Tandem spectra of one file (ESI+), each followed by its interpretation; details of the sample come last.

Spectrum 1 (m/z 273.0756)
m/z 273.0756|100 C15H13O5+ precursor; 245.0818|8 C14H13O4+ loss of CO; 231.0644|20 C13H11O4+ loss of C2H2O; 230.9566|8; 230.0565|7 C13H10O4+•; 216.0417|19 C12H8O4+•; 203.0700|17 C12H11O3+ loss of C3H2O2; 195.9486|14; 84.9601|6; 70.9822|6; 54.0847|5.
ID: C15H13O5+; most likely C15H12O5 as [M+H]+. No structure assigned. Confidence 0.92. tR 2.4 min.

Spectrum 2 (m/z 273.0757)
m/z 273.0753|100 C15H13O5+ precursor; 245.0802|8 C14H13O4+ loss of CO; 231.0649|15 C13H11O4+ loss of C2H2O; 230.0566|7 C13H10O4+•; 229.0497|3 C13H9O4+ loss of C2H4O; 227.0690|2 C14H11O3+ loss of CH2O2; 217.0853|4 C13H13O3+ loss of C2O2; 217.0497|6 C12H9O4+ loss of C3H4O; 216.0414|26 C12H8O4+•; 205.0492|3 C11H9O4+ loss of C4H4O; 203.0700|18 C12H11O3+ loss of C3H2O2; 195.9484|3; 189.0546|4 C11H9O3+ loss of C4H4O2; 57.0341|2 C3H5O+.
ID: Composition C15H13O5+; not identified further. Confidence 1.00. tR 2.4 min.

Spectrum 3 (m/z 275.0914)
m/z 275.0909|100 C15H15O5+ precursor; 257.0801|24 C15H13O4+ loss of H2O; 247.0959|5 C14H15O4+ loss of CO; 232.0689|4; 229.0859|12 C14H13O3+ loss of CH2O2; 217.0488|9 C12H9O4+ loss of C3H6O; 205.0493|69 C11H9O4+ loss of C4H6O; 195.0278|5 C9H7O5+ loss of C6H8; 189.0545|9 C11H9O3+ loss of C4H6O2; 159.8721|3; 158.1814|3; 85.0290|3 C4H5O2+ loss of C11H10O3.
ID: Composition C15H15O5+; not identified further. Confidence 0.99. tR 3.1 min.

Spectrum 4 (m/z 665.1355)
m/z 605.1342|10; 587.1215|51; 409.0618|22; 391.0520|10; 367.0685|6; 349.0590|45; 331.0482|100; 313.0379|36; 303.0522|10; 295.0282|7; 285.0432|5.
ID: Unknown. tR 2.6 min.

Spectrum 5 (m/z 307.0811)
m/z 307.0805|85 C15H15O7+ precursor; 289.0706|20 C15H13O6+ loss of H2O; 263.0544|21 C13H11O6+ loss of C2H4O; 261.0750|12 C14H13O5+ loss of CH2O2; 235.0607|16 C12H11O5+ loss of C3H4O2; 221.0438|45 C11H9O5+ loss of C4H6O2; 209.0441|14 C10H9O5+ loss of C5H6O2; 207.0293|9 C10H7O5+ loss of C5H8O2; 188.1741|7; 179.0345|8 C9H7O4+ loss of C6H8O3; 81.0339|100 C5H5O+; 73.0930|5.
ID: Composition C15H15O7+; not identified further. Confidence 0.92. tR 2.2 min.

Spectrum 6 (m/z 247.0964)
m/z 247.0960|100 C14H15O4+ precursor; 205.0491|15 C11H9O4+ loss of C3H6; 191.0336|31 C10H7O4+ loss of C4H8; 187.0016|15; 186.9272|5; 177.0537|5 C10H9O3+ loss of C4H6O; 168.9891|4; 159.0059|6; 131.0486|3 C9H7O+ loss of C5H8O3; 101.0032|4; 92.0056|3.
ID: C14H15O4+; most likely C14H14O4 as [M+H]+. No structure assigned. Class: Coumarins and derivatives. Confidence 0.96. tR 2.4 min.

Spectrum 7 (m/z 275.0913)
m/z 275.0909|100 C15H15O5+ precursor; 257.0803|57 C15H13O4+ loss of H2O; 242.0573|4; 239.0699|8 C15H11O3+ loss of 2 H2O; 229.0856|37 C14H13O3+ loss of CH2O2; 215.0694|3 C13H11O3+ loss of C2H4O2; 214.0623|6; 205.0493|49 C11H9O4+ loss of C4H6O; 195.0287|17 C9H7O5+ loss of C6H8; 192.0417|3; 189.0540|3 C11H9O3+ loss of C4H6O2; 177.0178|3 C9H5O4+ loss of C6H10O; 92.9973|5; 85.0287|6 C4H5O2+ loss of C11H10O3.
ID: C15H15O5+; most likely C15H14O5 as [M+H]+. No structure assigned. Confidence 0.92. tR 2.7 min.

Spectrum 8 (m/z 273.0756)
m/z 273.0753|100 C15H13O5+ precursor; 245.0805|7 C14H13O4+ loss of CO; 231.0648|16 C13H11O4+ loss of C2H2O; 217.0492|7 C12H9O4+ loss of C3H4O; 216.0418|25 C12H8O4+•; 213.9585|5; 205.0500|4 C11H9O4+ loss of C4H4O; 203.0697|25 C12H11O3+ loss of C3H2O2; 195.9485|10; 189.0544|3 C11H9O3+ loss of C4H4O2; 118.9246|5; 105.9172|3; 61.0112|3; 57.0342|4 C3H5O+.
ID: C15H13O5+; most likely C15H12O5 as [M+H]+. No structure assigned. Confidence 0.92. tR 2.3 min.

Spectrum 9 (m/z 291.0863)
m/z 291.0858|25 C15H15O6+ precursor; 273.0764|5 C15H13O5+ loss of H2O; 259.0592|7 C14H11O5+ loss of CH4O; 243.0651|6 C14H11O4+ loss of CH4O2; 231.0654|21 C13H11O4+ loss of C2H4O2; 217.0490|100 C12H9O4+ loss of C3H6O2; 205.0496|5 C11H9O4+ loss of C4H6O2; 203.0698|7 C12H11O3+ loss of C3H4O3.
ID: C15H15O6+; most likely C15H14O6 as [M+H]+. No structure assigned. Confidence 0.95. tR 3.0 min.

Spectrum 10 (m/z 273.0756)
m/z 273.0754|100 C15H13O5+ precursor; 245.0803|6 C14H13O4+ loss of CO; 231.0648|16 C13H11O4+ loss of C2H2O; 230.0575|2; 229.0498|2 C13H9O4+ loss of C2H4O; 227.0701|3 C14H11O3+ loss of CH2O2; 217.0851|4 C13H13O3+ loss of C2O2; 217.0495|6 C12H9O4+ loss of C3H4O; 216.0415|24 C12H8O4+•; 205.0491|3 C11H9O4+ loss of C4H4O; 203.0699|20 C12H11O3+ loss of C3H2O2; 195.0288|2 C9H7O5+ loss of C6H6; 189.0544|3 C11H9O3+ loss of C4H4O2; 57.0342|4 C3H5O+.
ID: Composition C15H13O5+; not identified further. Confidence 1.00. tR 2.3 min.

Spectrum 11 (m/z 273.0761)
m/z 273.0758|100 C15H13O5+ precursor; 245.0807|41 C14H13O4+ loss of CO; 244.0729|19 C14H12O4+•; 243.0649|98 C14H11O4+ loss of CH2O; 231.0655|10 C13H11O4+ loss of C2H2O; 216.0409|14 C12H8O4+•; 97.0953|8; 96.9576|8; 84.9601|9.
ID: Tentative composition C15H13O5+. Confidence 0.86. tR 3.2 min.
Chance of each structure for C15H16O7 [M+H-2H2O]+: COc1cc(O)c2c(c1O)C(=O)C1CC(C)(O)OCC1C2=O 0.14 | something else 0.86

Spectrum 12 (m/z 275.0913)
m/z 275.0907|100 C15H15O5+ precursor; 257.0803|33 C15H13O4+ loss of H2O; 242.0574|2; 239.0710|2 C15H11O3+ loss of 2 H2O; 229.0855|16 C14H13O3+ loss of CH2O2; 219.0645|2 C12H11O4+ loss of C3H4O; 217.0491|3 C12H9O4+ loss of C3H6O; 214.0625|2; 211.0758|2 C14H11O2+ loss of CH2O2 + H2O; 205.0492|30 C11H9O4+ loss of C4H6O; 195.0284|5 C9H7O5+ loss of C6H8; 193.0486|2 C10H9O4+ loss of C5H6O; 92.9970|2; 85.0287|2 C4H5O2+ loss of C11H10O3.
ID: C15H15O5+; most likely C15H14O5 as [M+H]+. No structure assigned. Confidence 0.92. tR 2.9 min.

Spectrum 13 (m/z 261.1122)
m/z 261.1118|100 C15H17O4+ precursor; 237.9598|3; 219.0651|11 C12H11O4+ loss of C3H6; 205.0493|25 C11H9O4+ loss of C4H8; 193.9702|2; 192.9624|5; 191.0705|2 C11H11O3+ loss of C4H6O; 190.0252|1; 159.0438|3 C10H7O2+ loss of C5H10O2; 131.0486|3 C9H7O+ loss of C6H10O3.
ID: Composition C15H17O4+; not identified further. Class: Coumarins and derivatives. Confidence 1.00. tR 3.1 min.

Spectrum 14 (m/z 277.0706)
m/z 259.0609|16 C14H11O5+ loss of H2O; 231.0648|100 C13H11O4+ loss of CH2O2; 203.0706|10 C12H11O3+ loss of C2H2O3; 193.0494|8 C10H9O4+ loss of C4H4O2; 185.8974|7; 98.9568|6; 98.0243|7; 79.9747|6.
ID: C14H13O6+; most likely C14H12O6 as [M+H]+. No structure assigned. Confidence 0.87. tR 2.2 min.

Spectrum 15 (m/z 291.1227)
m/z 291.1221|100 C16H19O5+ precursor; 278.8059|3; 262.0242|3; 220.0726|35 C12H12O4+•; 219.0657|11 C12H11O4+ loss of C4H8O; 205.0492|29 C11H9O4+ loss of C5H10O; 191.0701|7 C11H11O3+ loss of C5H8O2; 85.1118|2.
ID: C16H19O5+; most likely C16H18O5 as [M+H]+. No structure assigned. Class: Coumarins and derivatives. Confidence 0.99. tR 2.9 min.
Chance of each structure for C16H18O5 [M+H]+: Toddanol, C=C(C)C(O)Cc1c(OC)cc2oc(=O)ccc2c1OC 0.10 | something else 0.90

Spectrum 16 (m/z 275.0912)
m/z 275.0910|100 C15H15O5+ precursor; 257.0804|51 C15H13O4+ loss of H2O; 242.0576|4; 233.0804|9 C13H13O4+ loss of C2H2O; 229.0856|28 C14H13O3+ loss of CH2O2; 229.0505|3 C13H9O4+ loss of C2H6O; 219.9841|3; 217.0490|4 C12H9O4+ loss of C3H6O; 214.0625|6 C13H10O3+•; 205.0495|37 C11H9O4+ loss of C4H6O; 195.0286|11 C9H7O5+ loss of C6H8; 92.0098|3; 85.0289|2 C4H5O2+ loss of C11H10O3; 67.9345|2.
ID: C15H15O5+; most likely C15H14O5 as [M+H]+. No structure assigned. Confidence 0.91. tR 2.9 min.

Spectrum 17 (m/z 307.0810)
m/z 307.0811|5 C15H15O7+ precursor; 289.0707|38 C15H13O6+ loss of H2O; 261.0757|100 C14H13O5+ loss of CH2O2; 243.0657|12 C14H11O4+ loss of CH2O2 + H2O; 233.0809|8 C13H13O4+ loss of C2H2O3; 231.0656|7 C13H11O4+ loss of C2H4O3; 217.0489|19 C12H9O4+ loss of C3H6O3; 215.0707|7 C13H11O3+ loss of C2H4O4; 205.0485|5 C11H9O4+ loss of C4H6O3; 203.0706|4 C12H11O3+ loss of C3H4O4; 189.0546|7 C11H9O3+ loss of C4H6O4.
ID: C15H15O7+; most likely C15H14O7 as [M+H]+. No structure assigned. Confidence 0.96. tR 2.1 min.

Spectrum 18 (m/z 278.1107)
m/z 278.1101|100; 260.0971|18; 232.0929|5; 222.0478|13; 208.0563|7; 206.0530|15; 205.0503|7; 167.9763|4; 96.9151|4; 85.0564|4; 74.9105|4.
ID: Unassigned. tR 2.6 min.

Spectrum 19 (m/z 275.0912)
m/z 275.0909|100 C15H15O5+ precursor; 257.0805|52 C15H13O4+ loss of H2O; 242.0564|4; 239.0701|5 C15H11O3+ loss of 2 H2O; 229.0857|35 C14H13O3+ loss of CH2O2; 214.0619|6 C13H10O3+•; 211.0747|3 C14H11O2+ loss of CH2O2 + H2O; 205.0493|45 C11H9O4+ loss of C4H6O; 195.0285|18 C9H7O5+ loss of C6H8; 189.0538|2 C11H9O3+ loss of C4H6O2; 177.0180|3 C9H5O4+ loss of C6H10O; 155.0488|3 C11H7O+ loss of C4H8O4; 92.9970|3; 85.0288|5 C4H5O2+ loss of C11H10O3.
ID: C15H15O5+; most likely C15H14O5 as [M+H]+. No structure assigned. Confidence 0.92. tR 2.7 min.

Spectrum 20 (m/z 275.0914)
m/z 275.0909|100 C15H15O5+ precursor; 257.0804|24 C15H13O4+ loss of H2O; 242.0572|2; 229.0855|8 C14H13O3+ loss of CH2O2; 219.0651|4 C12H11O4+ loss of C3H4O; 205.0493|32 C11H9O4+ loss of C4H6O.
ID: C15H15O5+; most likely C15H14O5 as [M+H]+. No structure assigned. Class: Coumarins and derivatives. Confidence 0.84. tR 2.8 min.

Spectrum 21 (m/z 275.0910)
m/z 275.0908|100 C15H15O5+ precursor; 257.0804|49 C15H13O4+ loss of H2O; 242.0571|4; 239.0699|9 C15H11O3+ loss of 2 H2O; 229.0856|40 C14H13O3+ loss of CH2O2; 215.0693|3 C13H11O3+ loss of C2H4O2; 214.0621|7 C13H10O3+•; 211.0752|3 C14H11O2+ loss of CH2O2 + H2O; 205.0492|48 C11H9O4+ loss of C4H6O; 195.0286|16 C9H7O5+ loss of C6H8; 177.0178|6 C9H5O4+ loss of C6H10O; 155.0487|3 C11H7O+ loss of C4H8O4; 92.9972|4; 85.0287|6 C4H5O2+ loss of C11H10O3.
ID: C15H15O5+; most likely C15H14O5 as [M+H]+. No structure assigned. Confidence 0.92. tR 2.6 min.

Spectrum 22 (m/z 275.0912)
m/z 275.0908|100 C15H15O5+ precursor; 257.0804|27 C15H13O4+ loss of H2O; 242.0565|2; 239.0697|2 C15H11O3+ loss of 2 H2O; 229.0855|11 C14H13O3+ loss of CH2O2; 219.0654|4 C12H11O4+ loss of C3H4O; 217.0490|2 C12H9O4+ loss of C3H6O; 205.0492|36 C11H9O4+ loss of C4H6O; 195.0284|3 C9H7O5+ loss of C6H8.
ID: C15H15O5+; most likely C15H14O5 as [M+H]+. No structure assigned. Confidence 0.92. tR 2.8 min.

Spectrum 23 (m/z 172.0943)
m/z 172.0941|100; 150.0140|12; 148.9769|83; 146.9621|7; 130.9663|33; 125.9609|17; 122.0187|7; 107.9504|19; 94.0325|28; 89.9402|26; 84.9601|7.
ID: No confident match or formula. tR 2.3 min.

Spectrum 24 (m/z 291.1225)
m/z 291.1219|100 C16H19O5+ precursor; 273.1128|4 C16H17O4+ loss of H2O; 231.0657|6 C13H11O4+ loss of C3H8O; 220.0729|41 C12H12O4+•; 220.0529|4; 219.0646|14 C12H11O4+ loss of C4H8O; 214.8858|3; 205.0490|37 C11H9O4+ loss of C5H10O; 191.0694|7 C11H11O3+ loss of C5H8O2; 101.0031|4; 81.0049|3.
ID: C16H19O5+; most likely C16H18O5 as [M+H]+. No structure assigned. Class: Coumarins and derivatives. Confidence 0.97. tR 3.0 min.

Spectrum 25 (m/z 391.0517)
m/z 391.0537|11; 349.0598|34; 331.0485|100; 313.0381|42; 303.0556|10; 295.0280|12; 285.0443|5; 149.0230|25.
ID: Unknown. tR 2.6 min.

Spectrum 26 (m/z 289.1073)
m/z 289.1067|100 C16H17O5+ precursor; 256.0728|6 C15H12O4+•; 255.0658|3 C15H11O4+ loss of CH6O; 245.0805|8 C14H13O4+ loss of C2H4O; 243.0649|11 C14H11O4+ loss of C2H6O; 240.0778|3 C15H12O3+•; 239.0702|4 C15H11O3+ loss of CH6O2; 231.0650|6 C13H11O4+ loss of C3H6O; 228.0776|3 C14H12O3+•; 219.0653|3 C12H11O4+ loss of C4H6O; 217.0495|14 C12H9O4+ loss of C4H8O; 205.0493|8 C11H9O4+ loss of C5H8O; 192.0410|4 C10H8O4+•; 90.9768|3.
ID: C16H17O5+; most likely C16H16O5 as [M+H]+. No structure assigned. Confidence 0.95. tR 2.1 min.

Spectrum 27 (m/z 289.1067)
m/z 289.1061|100 C16H17O5+ precursor; 274.0840|5 C15H14O5+•; 271.0604|4; 259.0598|5 C14H11O5+ loss of C2H6; 257.0808|3 C15H13O4+ loss of CH4O; 245.0801|2 C14H13O4+ loss of C2H4O; 243.0642|6 C14H11O4+ loss of C2H6O; 231.0650|47 C13H11O4+ loss of C3H6O; 217.0490|7 C12H9O4+ loss of C4H8O; 192.0407|3; 90.9769|11; 81.0339|3 C5H5O+.
ID: C16H17O5+; most likely C16H16O5 as [M+H]+. No structure assigned. Class: Benzopyrans. Confidence 0.92. tR 2.2 min.
Chance of each structure for C16H16O5 [M+H]+: COc1cc2c(c3oc(C)cc(=O)c13)C=CC(C)(CO)O2 (in silico) 0.08 | COc1c(C(C)(C)O)oc2cc3oc(C)cc(=O)c3cc12 (in silico) 0.03 | something else 0.89

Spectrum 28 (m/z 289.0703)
m/z 289.0703|100 C15H13O6+ precursor; 271.0595|8 C15H11O5+ loss of H2O; 247.0234|9 C12H7O6+ loss of C3H6; 243.0671|6; 235.0238|32 C11H7O6+ loss of C4H6; 220.9355|6; 219.0292|9 C11H7O5+ loss of C4H6O; 192.9756|4; 96.0363|5; 90.9770|18; 84.9604|5.
ID: Composition C15H13O6+; not identified further. Confidence 0.99. tR 2.8 min.

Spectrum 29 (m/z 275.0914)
m/z 275.0910|100 C15H15O5+ precursor; 257.0804|46 C15H13O4+ loss of H2O; 229.0853|23 C14H13O3+ loss of CH2O2; 217.0501|7 C12H9O4+ loss of C3H6O; 205.0494|35 C11H9O4+ loss of C4H6O; 195.0286|10 C9H7O5+ loss of C6H8.
ID: C15H15O5+; most likely C15H14O5 as [M+H]+. No structure assigned. Confidence 0.92. tR 3.0 min.

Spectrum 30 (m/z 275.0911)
m/z 275.0909|100 C15H15O5+ precursor; 257.0803|56 C15H13O4+ loss of H2O; 242.0569|4; 239.0693|8 C15H11O3+ loss of 2 H2O; 229.0856|39 C14H13O3+ loss of CH2O2; 215.0699|3 C13H11O3+ loss of C2H4O2; 214.0619|6 C13H10O3+•; 205.0493|50 C11H9O4+ loss of C4H6O; 195.0284|15 C9H7O5+ loss of C6H8; 177.0182|5 C9H5O4+ loss of C6H10O; 155.0490|3 C11H7O+ loss of C4H8O4; 92.9973|5; 85.0287|6 C4H5O2+ loss of C11H10O3.
ID: C15H15O5+; most likely C15H14O5 as [M+H]+. No structure assigned. Confidence 0.92. tR 2.6 min.

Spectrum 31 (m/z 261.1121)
m/z 261.1114|100 C15H17O4+ precursor; 237.9595|10; 219.0651|28 C12H11O4+ loss of C3H6; 205.0494|88 C11H9O4+ loss of C4H8; 193.9700|10; 192.9621|17; 190.0250|5; 178.2316|4; 148.8591|4; 131.0487|4 C9H7O+ loss of C6H10O3.
ID: C15H17O4+; most likely C15H16O4 as [M+H]+. No structure assigned. Class: Coumarins and derivatives. Confidence 0.99. tR 3.2 min.

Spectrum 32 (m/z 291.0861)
m/z 291.0870|43 C15H15O6+ precursor; 273.1117|12; 259.0598|8 C14H11O5+ loss of CH4O; 244.0749|5; 243.0650|11 C14H11O4+ loss of CH4O2; 231.0652|18 C13H11O4+ loss of C2H4O2; 217.0495|100 C12H9O4+ loss of C3H6O2; 216.0418|5; 203.0709|5 C12H11O3+ loss of C3H4O3; 101.0033|8; 94.9140|4; 92.0043|4.
ID: C15H15O6+; most likely C15H14O6 as [M+H]+. No structure assigned. Confidence 0.95. tR 3.1 min.

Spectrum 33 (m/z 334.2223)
m/z 317.1957|19 C16H29O6+ loss of NH3; 299.1849|73 C16H27O5+ loss of H2O + NH3; 281.1747|15 C16H25O4+ loss of 2 H2O + NH3; 232.9266|9; 171.1377|34 C10H19O2+ loss of C6H13NO4; 153.1271|48 C10H17O+ loss of C6H15NO5; 147.0654|19 C6H11O4+ loss of C10H21NO2; 135.1162|35 C10H15+ loss of C6H17NO6; 129.0543|57 C6H9O3+; 111.0439|100 C6H7O2+; 101.0598|71 C5H9O2+; 97.0650|13 C6H9O+; 93.0702|10 C7H9+; 69.0703|20 C5H9+.
ID: C16H32NO6+; most likely C16H28O6 as [M+NH4]+. No structure assigned. Confidence 0.97. tR 3.1 min.
Chance of each structure for C16H28O6 [M+NH4]+: O=C(O)CCCCCCCCCOC(=O)CCCCC(=O)O (in silico) 0.17 | something else 0.83

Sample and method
Instrument: LTQ Orbitrap
Preparation in this study: Pure compounds analysed by LC-MS/MS on an LTQ Orbitrap in positive ion mode.
Study design: A set of pure natural compounds isolated from various plant species by a company, run as standards for MS/MS spectral library building. No experimental comparison is designed.
Material: pure plant-isolated natural compound
Run type: standard
Method: LTQ Orbitrap, positive mode
Project: MSMS-Chooser-[PF078-Stds-01]
